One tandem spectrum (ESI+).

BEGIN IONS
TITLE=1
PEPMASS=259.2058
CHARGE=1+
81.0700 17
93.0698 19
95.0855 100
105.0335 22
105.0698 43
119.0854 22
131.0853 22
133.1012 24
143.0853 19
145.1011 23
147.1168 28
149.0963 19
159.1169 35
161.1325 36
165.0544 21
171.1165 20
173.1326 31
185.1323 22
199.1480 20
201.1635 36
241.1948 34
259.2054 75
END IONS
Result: The ion is C18H27O+. Confidence 1.00. It comes off at 315 s.
Peak formulas, by exact mass: 259.2054: precursor | 241.1948: C18H25+ | 201.1635: C15H21+ | 199.1480: C15H19+ | 185.1323: C14H17+ | 173.1326: C13H17+ | 171.1165: C13H15+ | 161.1325: C12H17+ | 159.1169: C12H15+ | 149.0963: C10H13O+ | 147.1168: C11H15+ | 145.1011: C11H13+ | 143.0853: C11H11+ | 133.1012: C10H13+ | 131.0853: C10H11+ | 119.0854: C9H11+ | 105.0698: C8H9+ | 105.0335: C7H5O+ | 95.0855: C7H11+ | 93.0698: C7H9+ | 81.0700: C6H9+

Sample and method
Source given for the study: Homo sapiens
Mass spectrometer: Q Exactive
Study design: Surface swabs from homes were collected with ethanol-moistened swabs and extracted with ethanol to characterise the chemistry of the indoor human habitat. Runs are swab samples from surfaces plus solvent blanks.
Sample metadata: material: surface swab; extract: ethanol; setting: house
Project: Homechem LCMS data
Keywords: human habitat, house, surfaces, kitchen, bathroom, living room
